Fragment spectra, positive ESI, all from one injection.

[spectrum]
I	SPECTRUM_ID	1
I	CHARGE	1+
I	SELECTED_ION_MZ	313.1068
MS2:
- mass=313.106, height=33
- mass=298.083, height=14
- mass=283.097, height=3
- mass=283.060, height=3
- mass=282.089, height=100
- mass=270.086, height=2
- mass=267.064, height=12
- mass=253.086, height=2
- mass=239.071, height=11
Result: Composition C18H17O5+; not identified further. RT 217 s.
Fragment ions: 239.071: C15H11O3+ (loss of C3H6O2); 267.064: C16H11O4+ (loss of C2H6O); 282.089: C17H14O4+•; 298.083: C17H14O5+•; 313.106: C18H17O5+ (precursor)

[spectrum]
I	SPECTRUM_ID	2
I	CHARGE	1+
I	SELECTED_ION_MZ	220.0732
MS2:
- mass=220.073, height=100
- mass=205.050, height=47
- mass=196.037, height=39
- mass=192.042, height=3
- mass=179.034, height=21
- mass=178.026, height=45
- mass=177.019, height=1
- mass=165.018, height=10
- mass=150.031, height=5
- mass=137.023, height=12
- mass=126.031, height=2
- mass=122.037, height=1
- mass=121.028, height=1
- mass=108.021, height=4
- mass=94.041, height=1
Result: Not annotated. RT 227 s.

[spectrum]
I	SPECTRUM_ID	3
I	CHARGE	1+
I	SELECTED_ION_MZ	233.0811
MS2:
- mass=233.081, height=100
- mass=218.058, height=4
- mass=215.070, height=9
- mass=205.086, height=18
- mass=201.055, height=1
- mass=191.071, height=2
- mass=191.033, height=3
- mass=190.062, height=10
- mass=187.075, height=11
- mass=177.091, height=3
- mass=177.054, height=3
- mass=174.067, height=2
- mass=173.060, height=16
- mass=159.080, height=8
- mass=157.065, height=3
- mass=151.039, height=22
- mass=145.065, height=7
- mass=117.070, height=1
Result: Composition C13H13O4+; not identified further. RT 239 s.
Fragment ions: 117.070: C9H9+; 145.065: C10H9O+ (loss of C3H4O3); 151.039: C8H7O3+ (loss of C5H6O); 157.065: C11H9O+ (loss of C2H4O3); 159.080: C11H11O+ (loss of C2H2O3); 173.060: C11H9O2+ (loss of C2H4O2); 177.054: C10H9O3+ (loss of C3H4O); 177.091: C11H13O2+ (loss of C2O2); 187.075: C12H11O2+ (loss of CH2O2); 190.062: C11H10O3+•; 191.033: C10H7O4+ (loss of C3H6); 191.071: C11H11O3+ (loss of C2H2O); 201.055: C12H9O3+ (loss of CH4O); 205.086: C12H13O3+ (loss of CO); 215.070: C13H11O3+ (loss of H2O); 218.058: C12H10O4+•; 233.081: C13H13O4+ (precursor)

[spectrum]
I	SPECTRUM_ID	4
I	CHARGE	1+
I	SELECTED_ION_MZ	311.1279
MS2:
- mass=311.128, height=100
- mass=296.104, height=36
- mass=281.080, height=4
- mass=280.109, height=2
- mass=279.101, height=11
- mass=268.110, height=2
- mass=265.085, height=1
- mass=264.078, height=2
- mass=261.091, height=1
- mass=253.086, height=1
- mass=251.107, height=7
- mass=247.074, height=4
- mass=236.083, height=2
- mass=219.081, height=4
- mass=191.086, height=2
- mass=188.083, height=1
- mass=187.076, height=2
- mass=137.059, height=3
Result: Composition C19H19O4+; not identified further. RT 240 s.
Fragment ions: 137.059: C8H9O2+; 187.076: C12H11O2+; 191.086: C15H11+; 219.081: C16H11O+ (loss of C3H8O3); 251.107: C17H15O2+ (loss of C2H4O2); 279.101: C18H15O3+ (loss of CH4O); 296.104: C18H16O4+•; 311.128: C19H19O4+ (precursor)

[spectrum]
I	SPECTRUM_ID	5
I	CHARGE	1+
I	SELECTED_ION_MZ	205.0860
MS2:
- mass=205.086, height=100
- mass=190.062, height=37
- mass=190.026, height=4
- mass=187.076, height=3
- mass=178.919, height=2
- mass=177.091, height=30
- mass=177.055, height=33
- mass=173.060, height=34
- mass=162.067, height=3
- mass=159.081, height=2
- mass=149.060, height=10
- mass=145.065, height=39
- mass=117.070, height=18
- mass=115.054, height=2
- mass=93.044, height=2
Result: Composition C12H13O3+; not identified further. Co-elutes with scan 3, which gives this ion as a fragment: possibly formed in the source. RT 241 s.
Fragment ions: 115.054: C9H7+ (loss of C3H6O3); 117.070: C9H9+ (loss of C3H4O3); 145.065: C10H9O+ (loss of C2H4O2); 149.060: C9H9O2+ (loss of C3H4O); 159.081: C11H11O+ (loss of CH2O2); 173.060: C11H9O2+ (loss of CH4O); 177.055: C10H9O3+ (loss of C2H4); 177.091: C11H13O2+ (loss of CO); 187.076: C12H11O2+ (loss of H2O); 190.062: C11H10O3+•; 205.086: C12H13O3+ (precursor)

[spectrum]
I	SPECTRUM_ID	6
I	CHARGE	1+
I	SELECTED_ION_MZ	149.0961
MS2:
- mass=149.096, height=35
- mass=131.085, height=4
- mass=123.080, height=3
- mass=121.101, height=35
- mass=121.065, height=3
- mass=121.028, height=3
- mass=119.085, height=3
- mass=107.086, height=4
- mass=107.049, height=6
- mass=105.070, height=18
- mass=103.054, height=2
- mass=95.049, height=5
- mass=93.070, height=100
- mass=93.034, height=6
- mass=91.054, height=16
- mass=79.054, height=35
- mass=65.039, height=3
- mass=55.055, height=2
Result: Ion C10H13O+, likely [M+H]+ of C10H12O; structure open. RT 249 s.
Chance of each structure for C10H12O [M+H]+: Mesitaldehyde, Cc1cc(C)c(C=O)c(C)c1 (11%); Cuminaldehyde, CC(C)c1ccc(C=O)cc1 (3%); 2,4,5-trimethylbenzaldehyde, Cc1cc(C)c(C=O)cc1C (3%); none of these (83%)
Fragment ions: 79.054: C6H7+ (loss of C4H6O); 91.054: C7H7+ (loss of C3H6O); 93.034: C6H5O+ (loss of C4H8); 93.070: C7H9+ (loss of C3H4O); 95.049: C6H7O+ (loss of C4H6); 105.070: C8H9+ (loss of C2H4O); 107.049: C7H7O+ (loss of C3H6); 121.101: C9H13+ (loss of CO); 131.085: C10H11+ (loss of H2O); 149.096: C10H13O+ (precursor)

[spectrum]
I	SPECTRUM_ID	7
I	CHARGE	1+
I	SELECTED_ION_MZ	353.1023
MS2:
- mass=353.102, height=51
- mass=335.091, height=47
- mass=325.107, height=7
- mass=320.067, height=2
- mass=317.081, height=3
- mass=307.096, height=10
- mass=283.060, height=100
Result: Composition C20H17O6+; not identified further. RT 251 s.
Fragment ions: 283.060: C16H11O5+ (loss of C4H6O); 307.096: C19H15O4+ (loss of CH2O2); 325.107: C19H17O5+ (loss of CO); 335.091: C20H15O5+ (loss of H2O); 353.102: C20H17O6+ (precursor)

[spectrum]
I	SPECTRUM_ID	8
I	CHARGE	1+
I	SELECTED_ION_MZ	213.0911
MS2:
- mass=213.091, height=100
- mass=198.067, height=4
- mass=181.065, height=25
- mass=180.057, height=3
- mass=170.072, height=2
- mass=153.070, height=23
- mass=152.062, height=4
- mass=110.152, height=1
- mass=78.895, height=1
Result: Composition C14H13O2+; not identified further. RT 253 s.
Fragment ions: 152.062: C12H8+•; 153.070: C12H9+ (loss of C2H4O2); 180.057: C13H8O+•; 181.065: C13H9O+ (loss of CH4O); 198.067: C13H10O2+•; 213.091: C14H13O2+ (precursor)

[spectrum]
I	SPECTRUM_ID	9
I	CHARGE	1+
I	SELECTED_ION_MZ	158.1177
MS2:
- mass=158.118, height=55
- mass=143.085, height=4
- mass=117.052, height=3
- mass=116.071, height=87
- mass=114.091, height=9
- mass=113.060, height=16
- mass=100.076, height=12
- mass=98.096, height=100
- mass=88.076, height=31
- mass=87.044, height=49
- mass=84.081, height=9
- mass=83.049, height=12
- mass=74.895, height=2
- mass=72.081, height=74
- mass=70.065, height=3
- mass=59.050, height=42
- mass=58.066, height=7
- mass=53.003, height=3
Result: Composition C8H16NO2+; not identified further. RT 253 s.
Fragment ions: 58.066: C3H8N+; 59.050: C3H7O+ (loss of C5H9NO); 72.081: C4H10N+ (loss of C4H6O2); 83.049: C5H7O+ (loss of C3H9NO); 84.081: C5H10N+ (loss of C3H6O2); 87.044: C4H7O2+ (loss of C4H9N); 88.076: C4H10NO+ (loss of C4H6O); 98.096: C6H12N+ (loss of C2H4O2); 100.076: C5H10NO+ (loss of C3H6O); 113.060: C6H9O2+ (loss of C2H7N); 114.091: C6H12NO+ (loss of C2H4O); 116.071: C5H10NO2+ (loss of C3H6); 158.118: C8H16NO2+ (precursor)

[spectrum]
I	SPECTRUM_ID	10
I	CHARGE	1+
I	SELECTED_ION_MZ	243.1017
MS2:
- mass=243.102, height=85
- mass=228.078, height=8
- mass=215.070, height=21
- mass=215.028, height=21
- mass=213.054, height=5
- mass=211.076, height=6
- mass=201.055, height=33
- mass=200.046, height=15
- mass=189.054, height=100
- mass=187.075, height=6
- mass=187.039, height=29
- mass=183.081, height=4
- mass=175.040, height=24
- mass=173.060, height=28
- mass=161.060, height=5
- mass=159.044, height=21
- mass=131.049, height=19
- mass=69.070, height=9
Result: Composition C15H15O3+; not identified further. Class: Coumarins and derivatives. RT 263 s.
Fragment ions: 69.070: C5H9+; 131.049: C9H7O+; 159.044: C10H7O2+ (loss of C5H8O); 161.060: C10H9O2+ (loss of C5H6O); 173.060: C11H9O2+ (loss of C4H6O); 175.040: C10H7O3+ (loss of C5H8); 183.081: C13H11O+ (loss of C2H4O2); 187.039: C11H7O3+ (loss of C4H8); 187.075: C12H11O2+ (loss of C3H4O); 189.054: C11H9O3+ (loss of C4H6); 200.046: C12H8O3+•; 201.055: C12H9O3+ (loss of C3H6); 211.076: C14H11O2+ (loss of CH4O); 213.054: C13H9O3+ (loss of C2H6); 215.070: C13H11O3+ (loss of C2H4); 243.102: C15H15O3+ (precursor)

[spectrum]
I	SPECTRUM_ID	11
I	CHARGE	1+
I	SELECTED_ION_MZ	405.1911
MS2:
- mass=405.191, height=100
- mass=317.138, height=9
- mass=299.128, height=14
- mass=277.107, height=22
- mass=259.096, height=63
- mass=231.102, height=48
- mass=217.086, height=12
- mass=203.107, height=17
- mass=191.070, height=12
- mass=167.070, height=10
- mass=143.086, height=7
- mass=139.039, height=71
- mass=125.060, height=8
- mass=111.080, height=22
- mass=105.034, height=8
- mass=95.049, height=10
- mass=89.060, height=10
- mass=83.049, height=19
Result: Ion C22H29O7+, likely [M+H]+ of C22H28O7; structure open. Class: Furofurans. RT 298 s.
Chance of each structure for C22H28O7 [M+H]+: Asteltoxin C, COc1cc(=O)oc(C=CC=CC=CC2OC3OC(C)C(C)(O)C3(C)C2O)c1C (30%); COc1cc(=O)oc(C=CC=CC2CC3OC4OC(C)C(C)(O)C4(C)C3O2)c1C (in silico) (3%); none of these (67%)
Fragment ions: 83.049: C5H7O+; 89.060: C4H9O2+; 95.049: C6H7O+; 105.034: C7H5O+; 111.080: C7H11O+; 125.060: C7H9O2+; 139.039: C7H7O3+; 143.086: C11H11+; 167.070: C9H11O3+; 191.070: C11H11O3+; 203.107: C13H15O2+; 217.086: C13H13O3+; 231.102: C14H15O3+; 259.096: C15H15O4+; 277.107: C15H17O5+; 299.128: C18H19O4+; 317.138: C18H21O5+ (loss of C4H8O2); 405.191: C22H29O7+ (precursor)

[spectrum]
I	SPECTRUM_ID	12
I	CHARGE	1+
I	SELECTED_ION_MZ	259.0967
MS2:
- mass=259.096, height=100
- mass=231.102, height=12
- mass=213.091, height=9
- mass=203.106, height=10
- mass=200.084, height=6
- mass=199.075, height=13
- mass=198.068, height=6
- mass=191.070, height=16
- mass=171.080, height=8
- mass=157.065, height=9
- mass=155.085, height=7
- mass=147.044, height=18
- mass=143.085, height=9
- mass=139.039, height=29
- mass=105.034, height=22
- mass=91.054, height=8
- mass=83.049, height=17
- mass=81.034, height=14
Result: Composition C15H15O4+; not identified further. RT 298 s.
Fragment ions: 81.034: C5H5O+; 83.049: C5H7O+; 91.054: C7H7+; 105.034: C7H5O+; 139.039: C7H7O3+; 143.085: C11H11+; 147.044: C9H7O2+; 155.085: C12H11+; 157.065: C11H9O+; 171.080: C12H11O+ (loss of C3H4O3); 191.070: C11H11O3+ (loss of C4H4O); 198.068: C13H10O2+•; 199.075: C13H11O2+ (loss of C2H4O2); 200.084: C13H12O2+•; 203.106: C13H15O2+ (loss of C2O2); 213.091: C14H13O2+ (loss of CH2O2); 231.102: C14H15O3+ (loss of CO); 259.096: C15H15O4+ (precursor)

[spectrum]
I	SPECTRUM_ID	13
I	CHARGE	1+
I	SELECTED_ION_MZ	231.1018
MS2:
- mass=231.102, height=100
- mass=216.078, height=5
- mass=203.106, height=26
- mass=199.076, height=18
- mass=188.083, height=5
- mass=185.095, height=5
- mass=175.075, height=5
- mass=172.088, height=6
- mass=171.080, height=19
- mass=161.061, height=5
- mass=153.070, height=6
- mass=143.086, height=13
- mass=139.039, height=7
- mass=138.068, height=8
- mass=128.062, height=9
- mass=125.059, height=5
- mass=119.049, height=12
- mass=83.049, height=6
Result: Composition C14H15O3+; not identified further. May be an in-source fragment. RT 298 s.
Fragment ions: 83.049: C5H7O+; 119.049: C8H7O+; 125.059: C7H9O2+; 128.062: C10H8+•; 138.068: C8H10O2+•; 139.039: C7H7O3+ (loss of C7H8); 143.086: C11H11+ (loss of C3H4O3); 153.070: C12H9+ (loss of C2H6O3); 171.080: C12H11O+ (loss of C2H4O2); 172.088: C12H12O+•; 175.075: C11H11O2+ (loss of C3H4O); 188.083: C12H12O2+•; 199.076: C13H11O2+ (loss of CH4O); 203.106: C13H15O2+ (loss of CO); 216.078: C13H12O3+•; 231.102: C14H15O3+ (precursor)

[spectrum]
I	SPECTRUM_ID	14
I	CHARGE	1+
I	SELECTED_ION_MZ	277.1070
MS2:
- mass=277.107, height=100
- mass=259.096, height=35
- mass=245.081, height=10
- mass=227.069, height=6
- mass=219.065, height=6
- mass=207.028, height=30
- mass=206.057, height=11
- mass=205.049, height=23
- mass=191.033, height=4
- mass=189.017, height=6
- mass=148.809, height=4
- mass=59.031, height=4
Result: Ion C15H17O5+, likely [M+H]+ of C15H16O5; structure open. Class: Coumarins and derivatives. RT 310 s.
Fragment ions: 191.033: C10H7O4+ (loss of C5H10O); 205.049: C11H9O4+ (loss of C4H8O); 206.057: C11H10O4+•; 207.028: C10H7O5+ (loss of C5H10); 219.065: C12H11O4+ (loss of C3H6O); 245.081: C14H13O4+ (loss of CH4O); 259.096: C15H15O4+ (loss of H2O); 277.107: C15H17O5+ (precursor)

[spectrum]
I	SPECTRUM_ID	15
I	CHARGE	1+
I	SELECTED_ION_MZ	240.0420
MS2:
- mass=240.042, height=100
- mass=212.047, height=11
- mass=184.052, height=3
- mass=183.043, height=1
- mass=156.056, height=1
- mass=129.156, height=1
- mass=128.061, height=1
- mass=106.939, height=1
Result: Not annotated. RT 336 s.

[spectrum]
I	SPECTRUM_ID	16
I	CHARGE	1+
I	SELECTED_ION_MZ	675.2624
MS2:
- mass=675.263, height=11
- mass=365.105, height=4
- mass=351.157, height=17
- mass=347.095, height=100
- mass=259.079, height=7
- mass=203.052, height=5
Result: Ion C32H44NaO14+, likely [M+Na]+ of C32H44O14; structure open. RT 339 s.
Fragment ions: 203.052: C6H12NaO6+; 259.079: C9H16NaO7+; 347.095: C12H20NaO10+; 351.157: C20H24NaO4+; 365.105: C12H22NaO11+; 675.263: C32H44NaO14+ (precursor)

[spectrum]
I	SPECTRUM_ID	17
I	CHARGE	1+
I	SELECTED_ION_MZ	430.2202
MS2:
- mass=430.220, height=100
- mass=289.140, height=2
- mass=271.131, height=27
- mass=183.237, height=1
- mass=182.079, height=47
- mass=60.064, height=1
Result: Berkedrimane B, CC(=O)NC(C(=O)OC1CCC(C)(C)C2CC=C3C(=O)OCC3(O)C12C)C(C)C or a close isomer (C22H33NO6, [M+Na]+). Class: Naphthofurans. RT 344 s.
Fragment ions: 182.079: C7H13NNaO3+; 271.131: C15H20NaO3+; 430.220: C22H33NNaO6+ (precursor)

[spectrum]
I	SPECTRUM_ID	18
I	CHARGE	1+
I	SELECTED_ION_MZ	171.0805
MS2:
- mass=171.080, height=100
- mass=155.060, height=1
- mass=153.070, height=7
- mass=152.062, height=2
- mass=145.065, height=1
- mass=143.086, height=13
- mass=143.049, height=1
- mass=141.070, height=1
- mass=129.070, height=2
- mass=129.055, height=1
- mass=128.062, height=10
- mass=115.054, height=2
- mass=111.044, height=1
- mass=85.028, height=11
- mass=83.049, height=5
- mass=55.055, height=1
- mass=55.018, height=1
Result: Composition C12H11O+; not identified further. RT 350 s.
Fragment ions: 55.018: C3H3O+; 55.055: C4H7+; 83.049: C5H7O+ (loss of C7H4); 115.054: C9H7+ (loss of C3H4O); 128.062: C10H8+•; 129.070: C10H9+ (loss of C2H2O); 141.070: C11H9+ (loss of CH2O); 143.049: C10H7O+ (loss of C2H4); 143.086: C11H11+ (loss of CO); 145.065: C10H9O+ (loss of C2H2); 152.062: C12H8+•; 153.070: C12H9+ (loss of H2O); 171.080: C12H11O+ (precursor)

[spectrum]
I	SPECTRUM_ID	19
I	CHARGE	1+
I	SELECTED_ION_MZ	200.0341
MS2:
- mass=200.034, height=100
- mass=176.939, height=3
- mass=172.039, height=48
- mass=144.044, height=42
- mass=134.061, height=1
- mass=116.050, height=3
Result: Composition C11H6NO3+; not identified further. RT 353 s.
Chance of each structure for C11H5NO3 [M+H]+: furo[3,2-g]quinoline-4,9-dione, O=C1c2cccnc2C(=O)c2occc21 (12%); furo[2,3-g]quinoline-4,9-dione, O=C1c2ccoc2C(=O)c2cccnc21 (5%); none of these (83%)
Fragment ions: 116.050: C8H6N+ (loss of C3O3); 144.044: C9H6NO+ (loss of C2O2); 172.039: C10H6NO2+ (loss of CO); 200.034: C11H6NO3+ (precursor)

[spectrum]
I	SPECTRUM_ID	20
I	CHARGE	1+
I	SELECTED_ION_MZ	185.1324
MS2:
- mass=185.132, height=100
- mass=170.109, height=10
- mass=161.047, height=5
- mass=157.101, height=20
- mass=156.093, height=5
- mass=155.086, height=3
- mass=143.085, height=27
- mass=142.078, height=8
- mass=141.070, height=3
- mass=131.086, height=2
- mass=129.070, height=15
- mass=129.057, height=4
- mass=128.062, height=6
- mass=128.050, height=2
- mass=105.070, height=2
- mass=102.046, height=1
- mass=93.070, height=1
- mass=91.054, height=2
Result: Composition C14H17+; not identified further. RT 362 s.
Chance of each structure: Chamazulene, CCc1ccc(C)c2ccc(C)c-2c1 as [M+H]+ (30%); CC1=CC2=C(C)C3(CC3)C(C)C(O)C2=C1 as [M+H-H2O]+ (4%); none of these (66%)
Fragment ions: 91.054: C7H7+ (loss of C7H10); 93.070: C7H9+ (loss of C7H8); 105.070: C8H9+ (loss of C6H8); 128.062: C10H8+•; 129.070: C10H9+ (loss of C4H8); 131.086: C10H11+ (loss of C4H6); 141.070: C11H9+ (loss of C3H8); 142.078: C11H10+•; 143.085: C11H11+ (loss of C3H6); 155.086: C12H11+ (loss of C2H6); 156.093: C12H12+•; 157.101: C12H13+ (loss of C2H4); 170.109: C13H14+•; 185.132: C14H17+ (precursor)

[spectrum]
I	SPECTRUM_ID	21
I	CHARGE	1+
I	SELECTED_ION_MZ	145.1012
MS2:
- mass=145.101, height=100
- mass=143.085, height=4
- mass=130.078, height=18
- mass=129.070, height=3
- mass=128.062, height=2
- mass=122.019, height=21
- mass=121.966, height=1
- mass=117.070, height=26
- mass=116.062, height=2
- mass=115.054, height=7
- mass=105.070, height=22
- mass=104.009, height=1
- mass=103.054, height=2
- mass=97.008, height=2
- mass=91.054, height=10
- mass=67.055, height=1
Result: Composition C11H13+; not identified further. RT 362 s.
Chance of each structure for C11H14O [M+H-H2O]+: 4-methyl-1,2,3,4-tetrahydronaphthalen-1-ol, CC1CCC(O)c2ccccc21 (7%); 1-methyl-3,4-dihydro-2H-naphthalen-1-ol, CC1(O)CCCc2ccccc21 (7%); 2,2-dimethyl-1,3-dihydroinden-1-ol, CC1(C)Cc2ccccc2C1O (3%); none of these (83%)
Fragment ions: 91.054: C7H7+ (loss of C4H6); 103.054: C8H7+ (loss of C3H6); 105.070: C8H9+ (loss of C3H4); 115.054: C9H7+ (loss of C2H6); 117.070: C9H9+ (loss of C2H4); 129.070: C10H9+ (loss of CH4); 130.078: C10H10+•; 145.101: C11H13+ (precursor)

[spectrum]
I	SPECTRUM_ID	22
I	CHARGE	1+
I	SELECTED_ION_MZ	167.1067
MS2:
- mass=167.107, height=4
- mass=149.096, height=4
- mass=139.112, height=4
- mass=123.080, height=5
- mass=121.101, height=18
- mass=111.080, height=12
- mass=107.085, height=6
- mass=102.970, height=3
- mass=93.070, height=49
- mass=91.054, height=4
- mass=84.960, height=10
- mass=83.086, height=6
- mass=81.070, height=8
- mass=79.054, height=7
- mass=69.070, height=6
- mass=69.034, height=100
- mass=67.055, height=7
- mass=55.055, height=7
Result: Composition C10H15O2+; not identified further. RT 370 s.
Fragment ions: 55.055: C4H7+; 67.055: C5H7+; 69.034: C4H5O+ (loss of C6H10O); 69.070: C5H9+ (loss of C5H6O2); 79.054: C6H7+ (loss of C4H8O2); 81.070: C6H9+ (loss of C4H6O2); 83.086: C6H11+ (loss of C4H4O2); 91.054: C7H7+ (loss of C3H8O2); 93.070: C7H9+ (loss of C3H6O2); 107.085: C8H11+ (loss of C2H4O2); 111.080: C7H11O+ (loss of C3H4O); 121.101: C9H13+ (loss of CH2O2); 123.080: C8H11O+ (loss of C2H4O); 167.107: C10H15O2+ (precursor)

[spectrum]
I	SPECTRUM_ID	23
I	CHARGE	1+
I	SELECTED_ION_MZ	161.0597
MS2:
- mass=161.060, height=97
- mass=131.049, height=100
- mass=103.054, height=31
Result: Composition C10H9O2+; not identified further. RT 379 s.
Fragment ions: 103.054: C8H7+ (loss of C2H2O2); 131.049: C9H7O+ (loss of CH2O); 161.060: C10H9O2+ (precursor)

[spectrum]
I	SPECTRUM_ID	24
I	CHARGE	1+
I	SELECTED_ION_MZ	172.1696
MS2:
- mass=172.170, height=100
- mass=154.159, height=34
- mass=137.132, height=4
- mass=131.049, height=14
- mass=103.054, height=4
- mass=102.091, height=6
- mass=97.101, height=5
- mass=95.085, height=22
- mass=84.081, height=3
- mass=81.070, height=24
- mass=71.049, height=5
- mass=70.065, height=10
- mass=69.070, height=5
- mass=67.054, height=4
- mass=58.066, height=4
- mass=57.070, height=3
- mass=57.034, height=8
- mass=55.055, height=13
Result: Ion C10H22NO+, likely [M+H]+ of C10H21NO; structure open. RT 381 s.
Fragment ions: 55.055: C4H7+; 57.034: C3H5O+; 57.070: C4H9+; 58.066: C3H8N+; 67.054: C5H7+; 69.070: C5H9+; 70.065: C4H8N+; 71.049: C4H7O+; 81.070: C6H9+ (loss of C4H13NO); 84.081: C5H10N+ (loss of C5H12O); 95.085: C7H11+ (loss of C3H11NO); 97.101: C7H13+ (loss of C3H9NO); 102.091: C5H12NO+ (loss of C5H10); 137.132: C10H17+ (loss of H2O + NH3); 154.159: C10H20N+ (loss of H2O); 172.170: C10H22NO+ (precursor)

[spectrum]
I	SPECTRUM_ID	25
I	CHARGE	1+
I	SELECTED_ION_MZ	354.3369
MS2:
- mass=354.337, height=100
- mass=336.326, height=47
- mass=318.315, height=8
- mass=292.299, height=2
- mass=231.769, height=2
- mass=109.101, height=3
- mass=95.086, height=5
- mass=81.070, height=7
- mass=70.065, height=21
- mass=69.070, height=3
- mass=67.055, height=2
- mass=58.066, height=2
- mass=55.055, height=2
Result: Ion C22H44NO2+, likely [M+H]+ of C22H43NO2; structure open. RT 383 s.
Chance of each structure for C22H43NO2 [M+H]+: CC(=O)CCCCCCCCCCCCCCC1CCC(O)C(C)N1 (in silico) (16%); none of these (84%)
Fragment ions: 69.070: C5H9+; 70.065: C4H8N+; 81.070: C6H9+; 95.086: C7H11+; 109.101: C8H13+; 292.299: C20H38N+ (loss of C2H6O2); 318.315: C22H40N+ (loss of 2 H2O); 336.326: C22H42NO+ (loss of H2O); 354.337: C22H44NO2+ (precursor)

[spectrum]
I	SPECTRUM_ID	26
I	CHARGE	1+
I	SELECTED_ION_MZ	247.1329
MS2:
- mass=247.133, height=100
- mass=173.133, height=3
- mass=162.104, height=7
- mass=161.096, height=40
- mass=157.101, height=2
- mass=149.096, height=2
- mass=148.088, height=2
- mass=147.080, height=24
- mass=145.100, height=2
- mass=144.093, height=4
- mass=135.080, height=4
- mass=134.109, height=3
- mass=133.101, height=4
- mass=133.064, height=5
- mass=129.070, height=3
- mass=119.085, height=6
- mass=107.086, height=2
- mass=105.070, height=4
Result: Composition C15H19O3+; not identified further. RT 391 s.
Fragment ions: 105.070: C8H9+; 107.086: C8H11+; 119.085: C9H11+; 129.070: C10H9+; 133.064: C9H9O+; 133.101: C10H13+; 135.080: C9H11O+; 145.100: C11H13+; 147.080: C10H11O+; 149.096: C10H13O+ (loss of C5H6O2); 157.101: C12H13+ (loss of C3H6O3); 161.096: C11H13O+ (loss of C4H6O2); 162.104: C11H14O+•; 173.133: C13H17+ (loss of C2H2O3); 247.133: C15H19O3+ (precursor)

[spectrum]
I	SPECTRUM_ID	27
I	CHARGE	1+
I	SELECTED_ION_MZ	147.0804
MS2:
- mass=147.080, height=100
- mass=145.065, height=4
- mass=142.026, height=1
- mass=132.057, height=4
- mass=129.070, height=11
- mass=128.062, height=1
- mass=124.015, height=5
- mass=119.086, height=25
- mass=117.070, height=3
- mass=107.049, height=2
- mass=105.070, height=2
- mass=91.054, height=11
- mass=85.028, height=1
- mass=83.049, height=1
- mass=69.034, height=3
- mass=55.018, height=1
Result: Composition C10H11O+; not identified further. Class: Benzene and substituted derivatives. RT 392 s.
Fragment ions: 69.034: C4H5O+ (loss of C6H6); 91.054: C7H7+ (loss of C3H4O); 105.070: C8H9+ (loss of C2H2O); 107.049: C7H7O+ (loss of C3H4); 117.070: C9H9+ (loss of CH2O); 119.086: C9H11+ (loss of CO); 129.070: C10H9+ (loss of H2O); 132.057: C9H8O+•; 147.080: C10H11O+ (precursor)

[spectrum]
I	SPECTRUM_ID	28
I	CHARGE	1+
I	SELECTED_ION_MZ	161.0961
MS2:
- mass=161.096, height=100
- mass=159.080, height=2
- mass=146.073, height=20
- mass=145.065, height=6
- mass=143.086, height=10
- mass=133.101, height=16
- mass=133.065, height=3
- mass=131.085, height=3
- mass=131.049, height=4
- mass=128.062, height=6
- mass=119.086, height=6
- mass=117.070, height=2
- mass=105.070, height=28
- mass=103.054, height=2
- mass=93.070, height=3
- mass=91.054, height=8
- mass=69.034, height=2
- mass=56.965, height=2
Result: Composition C11H13O+; not identified further. Co-elutes with scan 26, which gives this ion as a fragment: possibly formed in the source. RT 392 s.
Fragment ions: 69.034: C4H5O+ (loss of C7H8); 91.054: C7H7+ (loss of C4H6O); 93.070: C7H9+ (loss of C4H4O); 103.054: C8H7+ (loss of C3H6O); 105.070: C8H9+ (loss of C3H4O); 117.070: C9H9+ (loss of C2H4O); 119.086: C9H11+ (loss of C2H2O); 128.062: C10H8+•; 131.049: C9H7O+ (loss of C2H6); 131.085: C10H11+ (loss of CH2O); 133.065: C9H9O+ (loss of C2H4); 133.101: C10H13+ (loss of CO); 143.086: C11H11+ (loss of H2O); 145.065: C10H9O+ (loss of CH4); 146.073: C10H10O+•; 161.096: C11H13O+ (precursor)

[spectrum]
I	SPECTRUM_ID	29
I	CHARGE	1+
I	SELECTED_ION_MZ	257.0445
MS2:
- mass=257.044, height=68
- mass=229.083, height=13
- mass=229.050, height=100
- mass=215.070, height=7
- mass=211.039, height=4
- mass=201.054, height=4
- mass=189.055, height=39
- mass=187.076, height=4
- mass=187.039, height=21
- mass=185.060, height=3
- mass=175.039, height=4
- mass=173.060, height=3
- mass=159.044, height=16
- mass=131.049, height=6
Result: Composition C14H9O5+; not identified further. RT 393 s.
Fragment ions: 159.044: C10H7O2+ (loss of C4H2O3); 187.039: C11H7O3+ (loss of C3H2O2); 201.054: C12H9O3+ (loss of C2O2); 211.039: C13H7O3+ (loss of CH2O2); 229.050: C13H9O4+ (loss of CO); 257.044: C14H9O5+ (precursor)

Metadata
MS platform: Q Exactive
Preparation in this study: Pooled natural product library plates 8, 10, 18, 20 and 28 analysed by LC-MS/MS on a Q Exactive with varying in-source fragmentation energies and ddMS2 collision energies.
Sample: run type: standard; material: NIH natural products library pooled plates 8, 10, 18, 20, 28; method: ddMS2 collision energy 30 eV with in-source fragmentation
Study: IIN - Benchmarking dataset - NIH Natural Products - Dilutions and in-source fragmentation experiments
Keywords: Benchmarking
Repository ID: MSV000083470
